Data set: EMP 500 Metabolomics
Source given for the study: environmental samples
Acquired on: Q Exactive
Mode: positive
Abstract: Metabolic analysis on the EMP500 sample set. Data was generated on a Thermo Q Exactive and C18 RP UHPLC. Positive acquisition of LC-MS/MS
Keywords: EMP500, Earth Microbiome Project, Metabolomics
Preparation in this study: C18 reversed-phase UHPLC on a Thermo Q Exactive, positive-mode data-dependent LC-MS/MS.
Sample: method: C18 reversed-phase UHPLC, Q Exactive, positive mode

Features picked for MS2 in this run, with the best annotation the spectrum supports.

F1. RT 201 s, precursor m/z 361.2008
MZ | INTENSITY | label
69.0702 | 0.17 | C5H9+
81.0700 | 0.22 | C6H9+
93.0699 | 0.16 | C7H9+
95.0855 | 0.21 | C7H11+
105.0699 | 0.18 | C8H9+
107.0854 | 0.14 | C8H11+
123.0804 | 0.16 | C8H11O+
125.0961 | 0.29 | C8H13O+
131.0855 | 0.62 | C10H11+
133.1011 | 0.19 | C10H13+
143.0855 | 0.21 | C11H11+
145.1012 | 0.27 | C11H13+
157.1012 | 0.13 | C12H13+
159.0805 | 0.55 | C11H11O+
169.1012 | 0.15 | C13H13+
171.1168 | 0.13 | C13H15+
181.1012 | 0.21 | C14H13+
183.1169 | 0.21 | C14H15+
189.0910 | 0.13 | C12H13O2+
195.1169 | 0.15 | C15H15+
237.1637 | 0.27 | C18H21+
255.1742 | 0.14 | C18H23O+
265.1584 | 0.37 | C19H21O+ (C2H8O4 lost)
267.1740 | 0.14 | C19H23O+ (C2H6O4 lost)
283.1689 | 0.33 | C19H23O2+ (C2H6O3 lost)
311.1634 | 1.00 | C20H23O3+ (CH6O2 lost)
329.1743 | 0.72 | C20H25O4+ (CH4O lost)
361.1987 | 0.19 | precursor
Ion formula C21H29O5+; adduct and structure open.

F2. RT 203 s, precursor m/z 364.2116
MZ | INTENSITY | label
81.0700 | 0.10 | C6H9+
93.0699 | 0.10 | C7H9+
95.0855 | 0.11 | C7H11+
105.0698 | 0.12 | C8H9+
107.0855 | 0.10 | C8H11+
131.0855 | 0.12 | C10H11+
143.0855 | 0.11 | C11H11+
145.1012 | 0.16 | C11H13+
155.0855 | 0.09 | C12H11+
157.1011 | 0.06 | C12H13+
159.0806 | 0.06 | C11H11O+
159.1168 | 0.08 | C12H15+
169.1011 | 0.10 | C13H13+
171.0804 | 0.05 | C12H11O+
173.0961 | 0.05 | C12H13O+
181.1011 | 0.14 | C14H13+
183.1169 | 0.09 | C14H15+
189.0909 | 0.07 | C12H13O2+
195.1168 | 0.12 | C15H15+
227.1068 | 0.08 | 
237.1637 | 0.23 | C18H21+
247.1481 | 0.07 | C19H19+
265.1583 | 0.27 | C19H21O+ (CH9NO4 lost)
283.1688 | 1.00 | C19H23O2+ (CH7NO3 lost)
284.1722 | 0.11 | 
293.1531 | 0.15 | C20H21O2+ (H9NO3 lost)
311.1634 | 0.35 | C20H23O3+ (2 H2O + NH3 lost)
329.1743 | 0.29 | C20H25O4+ (H2O + NH3 lost)
C20H30NO5+; most likely C20H26O5 as [M+NH4]+. No structure assigned.

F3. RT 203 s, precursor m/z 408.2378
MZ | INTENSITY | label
69.0702 | 0.25 | C5H9+
81.0700 | 0.33 | C6H9+
93.0699 | 0.26 | C7H9+
95.0855 | 0.30 | C7H11+
99.0804 | 0.24 | C6H11O+
105.0699 | 0.44 | C8H9+
107.0856 | 0.24 | C8H11+
131.0855 | 0.38 | C10H11+
133.1011 | 0.26 | C10H13+
143.0856 | 0.51 | C11H11+
145.1012 | 0.51 | C11H13+
155.0856 | 0.25 | C12H11+
157.1013 | 0.37 | C12H13+
161.0961 | 0.33 | C11H13O+
169.1012 | 0.29 | C13H13+
171.1168 | 0.26 | C13H15+
173.0960 | 0.28 | C12H13O+
175.1117 | 0.39 | C12H15O+
183.1168 | 0.47 | C14H15+
207.1170 | 0.24 | C16H15+
209.1325 | 0.30 | C16H17+
239.1795 | 0.40 | C18H23+
249.1637 | 0.35 | C19H21+
267.1740 | 0.81 | C19H23O+
285.1843 | 0.57 | C19H25O2+
295.1685 | 0.59 | C20H23O2+
313.1790 | 1.00 | C20H25O3+ (C2H9NO3 lost)
331.1902 | 0.42 | C20H27O4+ (C2H7NO2 lost)
C22H34NO6+; most likely C22H30O6 as [M+NH4]+. No structure assigned.
